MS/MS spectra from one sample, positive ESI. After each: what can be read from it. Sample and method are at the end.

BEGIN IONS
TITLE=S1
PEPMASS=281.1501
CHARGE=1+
81.0449 5 C4H5N2+
119.0494 5 C8H7O+
122.0714 25
123.0793 65
136.0759 85 C8H10NO+
165.0549 46 C9H9O3+
165.0773 8
182.0814 100 C9H12NO3+ loss of C5H9NO
235.1449 6 C13H19N2O2+ loss of CH2O2
281.1500 40 precursor
END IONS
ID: Ion C14H21N2O4+, likely [M+H]+ of C14H20N2O4; structure open. Observed at 72 s.
Ranked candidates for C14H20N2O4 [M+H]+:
2-(5-aminopentanoylamino)-3-(4-hydroxyphenyl)propanoic acid, NCCCCC(=O)NC(Cc1ccc(O)cc1)C(=O)O (7%)
Val-Tyr, CC(C)C(N)C(=O)NC(Cc1ccc(O)cc1)C(=O)O (6%)
not listed (87%)

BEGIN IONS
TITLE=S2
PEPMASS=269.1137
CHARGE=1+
87.0554 5 C3H7N2O+
123.0445 5 C7H7O2+
136.0759 49 C8H10NO+
147.0446 4 C9H7O2+
165.0549 50 C9H9O3+
178.0862 5 C10H12NO2+ loss of C2H5NO3
182.0815 100 C9H12NO3+ loss of C3H5NO2
223.1082 38 C11H15N2O3+ loss of CH2O2
251.1032 10 C12H15N2O4+ loss of H2O
269.1140 27 precursor
END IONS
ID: [M+H]+ of C12H16N2O5. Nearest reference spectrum Ser-Tyr, NC(CO)C(=O)NC(Cc1ccc(O)cc1)C(=O)O; the fit is partial, so an isomer is as likely. Observed at 47 s.

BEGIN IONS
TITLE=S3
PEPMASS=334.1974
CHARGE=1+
86.0966 23 C5H12N+
101.0711 13 C4H9N2O+
142.1228 5 C8H16NO+
143.1181 6 C7H15N2O+
187.1443 100 C9H19N2O2+
215.1393 29 C10H19N2O3+
316.1874 8 C14H26N3O5+ loss of H2O
END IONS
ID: Ion C14H28N3O6+, likely [M+H]+ of C14H27N3O6; structure open. Observed at 53 s.
Ranked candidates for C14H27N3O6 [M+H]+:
Thr-Leu-Thr, CC(C)CC(NC(=O)C(N)C(C)O)C(=O)NC(C(=O)O)C(C)O (19%)
Thr-Ile-Thr, CCC(C)C(NC(=O)C(N)C(C)O)C(=O)NC(C(=O)O)C(C)O (11%)
not listed (70%)

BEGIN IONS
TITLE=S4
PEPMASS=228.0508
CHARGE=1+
84.0446 21 C4H6NO+
96.0445 9 C5H6NO+
110.0604 7 C6H8NO+
111.0441 11 C6H7O2+
114.0551 7 C5H8NO2+
124.0396 5 C6H6NO2+
126.0553 4 C6H8NO2+
127.0392 4 C6H7O3+
138.0552 25 C7H8NO2+ loss of C2H2O4
139.0392 100 C7H7O3+ loss of C2H3NO3
142.0496 4 C6H8NO3+ loss of C3H2O3
154.0501 48 C7H8NO3+ loss of C2H2O3
156.0657 10 C7H10NO3+ loss of C2O3
168.0296 10 C7H6NO4+ loss of C2H4O2
182.0451 38 C8H8NO4+ loss of CH2O2
186.0400 12 C7H8NO5+ loss of C2H2O
200.0557 19 C8H10NO5+ loss of CO
228.0506 85 precursor
END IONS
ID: Tentative composition C9H10NO6+. Observed at 62 s.

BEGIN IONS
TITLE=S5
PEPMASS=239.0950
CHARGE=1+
77.0059 10 C2H5OS+
81.0336 7 C5H5O+
85.0286 100 C4H5O2+
89.0058 7 C3H5OS+
89.0421 45 C4H9S+
91.0391 68 C3H7O3+
97.0286 66 C5H5O2+
99.0442 13 C5H7O2+
101.0058 7 C4H5OS+
109.0285 5 C6H5O2+
115.0213 6 C5H7OS+
115.0389 6 C5H7O3+
119.0527 7 C5H11OS+
127.0391 40 C6H7O3+
131.0526 7 C6H11OS+
143.0163 12 C6H7O2S+ loss of C3H12O3
145.0497 19 C6H9O4+ loss of C3H10OS
161.0267 13 C6H9O3S+ loss of C3H10O2
203.0736 10 C9H15O3S+ loss of 2 H2O
END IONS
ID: Ion formula C9H19O5S+; adduct and structure open. Observed at 53 s.

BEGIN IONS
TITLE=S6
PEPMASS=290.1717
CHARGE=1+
86.0966 73 C5H12N+
120.0656 20 C4H10NO3+
143.1181 100 C7H15N2O+
171.1131 18 C8H15N2O2+
173.1286 36 C8H17N2O2+
187.0714 4 C7H11N2O4+
201.1239 7 C9H17N2O3+ loss of C3H7NO2
215.1390 8 C10H19N2O3+ loss of C2H5NO2
272.1606 16 C12H22N3O4+ loss of H2O
END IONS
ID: Ion C12H24N3O5+, likely [M+H]+ of C12H23N3O5; structure open. Likely class: Carboxylic acids and derivatives. Observed at 58 s.
Ranked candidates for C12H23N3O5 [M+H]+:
Leu-Ser-Ala, CC(C)CC(N)C(=O)NC(CO)C(=O)NC(C)C(=O)O (8%)
Ser-Leu-Ala, CC(C)CC(NC(=O)C(N)CO)C(=O)NC(C)C(=O)O (7%)
Gly-Leu-Thr, CC(C)CC(NC(=O)CN)C(=O)NC(C(=O)O)C(C)O (6%)
not listed (79%)

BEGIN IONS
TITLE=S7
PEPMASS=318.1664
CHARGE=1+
84.0446 6 C4H6NO+
84.0811 6 C5H10N+
85.0286 4 C4H5O2+
86.0967 100 C5H12N+
102.0551 6 C4H8NO2+
118.0864 23 C5H12NO2+
148.0604 6 C5H10NO4+
155.0819 12 C7H11N2O2+
157.1338 89 C8H17N2O+
171.1494 26 C9H19N2O+
173.0926 11 C7H13N2O3+
183.0771 4 C8H11N2O3+
185.1292 21 C9H17N2O2+
185.1652 33 C10H21N2O+
199.1448 12 C10H19N2O2+
201.0876 9 C8H13N2O4+
201.1234 5 C9H17N2O3+
205.0816 6 C7H13N2O5+
213.1603 9 C11H21N2O2+
END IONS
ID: Ion C13H24N3O6+, likely [M+H]+ of C13H23N3O6; structure open. Likely class: Polypeptides. Observed at 47 s.

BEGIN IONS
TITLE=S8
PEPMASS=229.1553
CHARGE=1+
86.0967 50 C5H12N+
116.0708 100 C5H10NO2+
229.1551 19 precursor
END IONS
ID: Ion C11H21N2O3+, likely [M+H]+ of C11H20N2O3; structure open. Observed at 120 s.
Ranked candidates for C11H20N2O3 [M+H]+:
H-Ile-Pro-OH, CCC(C)C(N)C(=O)N1CCCC1C(=O)O (29%)
Leucylproline, CC(C)CC(N)C(=O)N1CCCC1C(=O)O (17%)
not listed (54%)

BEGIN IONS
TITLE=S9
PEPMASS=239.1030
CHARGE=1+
119.0494 5 C8H7O+
123.0442 7 C7H7O2+
136.0759 100 C8H10NO+ tyrosine immonium
140.0685 5
147.0444 5 C9H7O2+ loss of C2H8N2O2
165.0549 51 C9H9O3+ (*C(Cc1ccc(O)cc1)C(=O)O)
182.0815 66 C9H12NO3+ loss of C2H3NO
193.0974 37 C10H13N2O2+ loss of CH2O2
239.1032 11 precursor
END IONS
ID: Putatively Gly-Tyr (C11H14N2O4, [M+H]+): NCC(O)=NC(Cc1ccc(O)cc1)C(=O)O. Observed at 47 s.

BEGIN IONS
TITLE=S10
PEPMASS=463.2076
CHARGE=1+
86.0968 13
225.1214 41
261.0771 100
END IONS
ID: Unknown. Observed at 55 s.

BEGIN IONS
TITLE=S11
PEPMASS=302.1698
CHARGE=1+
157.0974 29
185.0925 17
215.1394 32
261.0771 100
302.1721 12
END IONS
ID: No annotation. Observed at 53 s.

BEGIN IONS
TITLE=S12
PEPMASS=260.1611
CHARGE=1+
83.0606 11 C4H7N2+
84.0446 11 C4H6NO+
86.0966 62 C5H12N+
132.1022 13 C6H14NO2+
143.1181 100 C7H15N2O+
171.1131 20 C8H15N2O2+ loss of C3H7NO2
196.1445 6 C10H18N3O+ loss of CH2O2 + H2O
197.1288 16 C10H17N2O2+ loss of CH5NO2
242.1502 38 C11H20N3O3+ loss of H2O
243.1342 17 C11H19N2O4+ loss of NH3
END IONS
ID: Ion C11H22N3O4+, likely [M+H]+ of C11H21N3O4; structure open. Observed at 62 s.
Ranked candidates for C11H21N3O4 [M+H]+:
Gln-Ile, CCC(C)C(NC(=O)C(N)CCC(N)=O)C(=O)O (13%)
Gln-Leu, CC(C)CC(NC(=O)C(N)CCC(N)=O)C(=O)O (4%)
not listed (83%)

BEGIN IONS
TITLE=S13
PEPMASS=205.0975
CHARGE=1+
118.0652 8 C8H8N+ loss of C3H5NO2
144.0810 11 C10H10N+ loss of CH3NO2
146.0602 75 C9H8NO+ loss of C2H5NO
159.0919 8 C10H11N2+ loss of CH2O2
170.0602 4 C11H8NO+ loss of H2O + NH3
188.0708 100 C11H10NO2+ loss of NH3
END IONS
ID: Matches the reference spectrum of Tryptophan. Formula C11H12N2O2, ion [M+H]+, structure NC(Cc1c[nH]c2ccccc12)C(=O)O. Could also be O=C(O)CNCc1c[nH]c2ccccc12. Observed at 110 s.

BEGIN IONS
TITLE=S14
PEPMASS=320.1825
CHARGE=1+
86.0966 32 C5H12N+
87.0554 6 C3H7N2O+
112.0755 6 C6H10NO+
120.0659 5 C4H10NO3+
128.1073 7 C7H14NO+
130.0865 27 C6H12NO2+
157.0973 12 C7H13N2O2+
173.1287 100 C8H17N2O2+
175.1080 24 C7H15N2O3+
188.0542 5
201.1237 17 C9H17N2O3+
203.1030 20 C8H15N2O4+
219.1341 6 C9H19N2O4+
258.1448 11 C11H20N3O4+ loss of C2H6O2
302.1717 6 C13H24N3O5+ loss of H2O
END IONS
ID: Ion C13H26N3O6+, likely [M+H]+ of C13H25N3O6; structure open. Observed at 48 s.

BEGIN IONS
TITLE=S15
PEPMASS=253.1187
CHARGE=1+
120.0809 27 C8H10N+
123.0436 5 C7H7O2+
136.0759 55 C8H10NO+
137.0460 4
161.0712 6 C9H9N2O+ loss of C3H8O3
165.0548 48 C9H9O3+ loss of C3H8N2O
172.0397 6 C10H6NO2+ loss of C2H11NO2
182.0814 100 C9H12NO3+ loss of C3H5NO
207.0771 7 C10H11N2O3+ loss of C2H6O
207.1131 9 C11H15N2O2+ loss of CH2O2
253.1189 21 precursor
END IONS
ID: Ion C12H17N2O4+, likely [M+H]+ of C12H16N2O4; structure open. Observed at 49 s.
Ranked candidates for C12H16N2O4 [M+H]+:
CC(N)C(=O)NC(Cc1ccc(O)cc1)C(=O)O (50%)
CNCC(=O)NC(Cc1ccc(O)cc1)C(=O)O (3%)
not listed (47%)

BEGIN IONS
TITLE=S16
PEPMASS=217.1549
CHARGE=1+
100.0758 28 C5H10NO+
118.0863 9 C5H12NO2+ loss of C5H9NO
154.1228 32 C9H16NO+ loss of CH5NO2
200.1283 100 C10H18NO3+ loss of NH3
217.1552 22 precursor
END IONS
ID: Ion C10H21N2O3+, likely [M+H]+ of C10H20N2O3; structure open. Likely class: Carboxylic acids and derivatives. Observed at 55 s.
Ranked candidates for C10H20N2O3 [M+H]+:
2-(5-aminopentanoylamino)-3-methylbutanoic acid, CC(C)C(NC(=O)CCCCN)C(=O)O (15%)
not listed (85%)

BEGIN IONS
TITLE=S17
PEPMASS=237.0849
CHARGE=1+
83.9287 1
84.0810 2 C5H10N+
86.0967 15 C5H12N+
116.0729 1
129.1022 2 C6H13N2O+
130.0865 3 C6H12NO2+
137.0462 1
137.0697 2
138.0530 2 C5H9NNaO2+ loss of C4H5NO2
140.0320 16 C4H7NNaO3+ loss of C5H7NO
147.1127 2
169.0974 1 C8H13N2O2+ loss of CHNaO2
183.9126 2
186.1236 2
189.2085 1
205.2445 1
213.9229 4
219.0762 1
220.0583 4 C9H11NNaO4+ loss of NH3
237.0848 100 precursor
END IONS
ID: Ion C9H14N2NaO4+, likely [M+Na]+ of C9H14N2O4; structure open. Observed at 50 s.

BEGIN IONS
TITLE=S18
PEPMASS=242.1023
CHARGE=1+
101.0601 9 C5H9O2+
124.0395 14 C6H6NO2+
126.0547 4 C6H8NO2+
134.0968 7 C9H12N+
162.0916 11 C10H12NO+ loss of CH4O4
206.0817 10 C11H12NO3+ loss of 2 H2O
224.0921 100 C11H14NO4+ loss of H2O
242.1016 49 precursor
END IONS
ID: Ion C11H16NO5+, likely [M+H]+ of C11H15NO5; structure open. Observed at 48 s.

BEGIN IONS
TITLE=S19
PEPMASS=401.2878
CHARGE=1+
86.0966 32 C5H12N+
112.0868 2 C5H10N3+
115.0870 2 C5H11N2O+
116.0709 5 C5H10NO2+
130.0979 2 C5H12N3O+
156.1133 6 C7H14N3O+
158.0927 8 C6H12N3O2+
175.1192 47 C6H15N4O2+
187.1080 2 C8H15N2O3+
199.1807 17 C11H23N2O+
227.1756 5 C12H23N2O2+
271.1769 8 C12H23N4O3+
288.2035 2 C12H26N5O3+
366.2515 3 C18H32N5O3+ loss of H2O + NH3
384.2623 3 C18H34N5O4+ loss of NH3
401.2877 100 precursor
END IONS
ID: isoleucylleucylarginine, CCC(C)C(N)C(=O)NC(CC(C)C)C(=O)NC(CCCN=C(N)N)C(=O)O or a close isomer (C18H36N6O4, [M+H]+). Likely class: Polypeptides. Observed at 46 s.
Ranked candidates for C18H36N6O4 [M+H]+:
leucylleucylarginine, CC(C)CC(N)C(=O)NC(CC(C)C)C(=O)NC(CCCN=C(N)N)C(=O)O (30%)
isoleucylleucylarginine, CCC(C)C(N)C(=O)NC(CC(C)C)C(=O)NC(CCCN=C(N)N)C(=O)O (4%)
leucylisoleucylarginine, CCC(C)C(NC(=O)C(N)CC(C)C)C(=O)NC(CCCN=C(N)N)C(=O)O (3%)
not listed (63%)

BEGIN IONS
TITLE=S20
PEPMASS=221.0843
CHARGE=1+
77.0059 15 C2H5OS+
81.0338 7 C5H5O+
85.0109 8 C4H5S+
85.0286 22 C4H5O2+
87.0265 5 C4H7S+
89.0057 17 C3H5OS+
89.0421 100 C4H9S+
97.0286 49 C5H5O2+
99.0442 19 C5H7O2+
101.0057 13 C4H5OS+
103.0576 4 C5H11S+
109.0286 6 C6H5O2+
111.0442 6 C6H7O2+
115.0214 12 C5H7OS+
115.0390 6 C5H7O3+
119.0527 6 C5H11OS+
125.0059 4 C6H5OS+ loss of C3H12O3
127.0391 40 C6H7O3+ loss of C3H10OS
131.0527 11 C6H11OS+ loss of C3H6O3
143.0163 21 C6H7O2S+ loss of C3H10O2
143.0526 4 C7H11OS+ loss of C2H6O3
145.0497 5 C6H9O4+ loss of C3H8S
161.0269 25 C6H9O3S+ loss of C3H8O
203.0738 13 C9H15O3S+ loss of H2O
END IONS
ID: Ion formula C9H17O4S+; adduct and structure open. Likely class: Organooxygen compounds. Observed at 51 s.

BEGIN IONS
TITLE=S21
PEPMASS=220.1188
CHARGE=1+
85.0650 8 C5H9O+
90.0552 100 C3H8NO2+
95.0607 5
98.0237 9 C4H4NO2+
103.0756 8 C5H11O2+ (*C(O)C(C)(C)CO)
116.0345 17 C4H6NO3+ (*C(=O)NCCC(=O)O)
124.0759 14 C7H10NO+ loss of C2H8O4
142.0865 8 C7H12NO2+ loss of C2H6O3
166.0862 4 C9H12NO2+ loss of 3 H2O
174.1129 5 C8H16NO3+ loss of CH2O2
176.1185 7
184.0971 27 C9H14NO3+ loss of 2 H2O
202.1077 41 C9H16NO4+ loss of H2O
220.1184 49 precursor
END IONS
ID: pantothenic acid, C9H17NO5, [M+H]+, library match (level 2). SMILES CC(C)(CO)C(O)C(=O)NCCC(=O)O. Observed at 61 s.

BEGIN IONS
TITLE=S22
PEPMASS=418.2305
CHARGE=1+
86.0967 18 C5H12N+
87.0555 22 C3H7N2O+
101.0711 14 C4H9N2O+
124.0395 16 C6H6NO2+
143.1181 7 C7H15N2O+
145.0610 10 C5H9N2O3+
169.0612 6 C7H9N2O3+
170.0450 29 C7H8NO4+
186.0876 11 C7H12N3O3+
187.0715 46 C7H11N2O4+
187.1443 100 C9H19N2O2+
204.0981 57 C7H14N3O4+
215.1396 25 C10H19N2O3+
330.1669 8 C14H24N3O6+ loss of C3H8N2O
END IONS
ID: Ion C17H32N5O7+, likely [M+H]+ of C17H31N5O7; structure open. Observed at 72 s.
Ranked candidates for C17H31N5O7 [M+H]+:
CC(C)CC(NC(=O)C(N)C(C)O)C(=O)NC(CC(N)=O)C(=O)NC(C)C(=O)O (in silico) (10%)
CCC(C)C(NC(=O)C(N)C(C)O)C(=O)NC(CC(N)=O)C(=O)NC(C)C(=O)O (in silico) (4%)
not listed (86%)

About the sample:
Source: Mus musculus
MS platform: Q Exactive
Preparation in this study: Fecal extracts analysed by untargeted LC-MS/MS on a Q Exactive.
Run details: material: feces; treatment: BSH active (BSH+); medium: normal chow diet
Data set: BSH diet mouse fecal QE
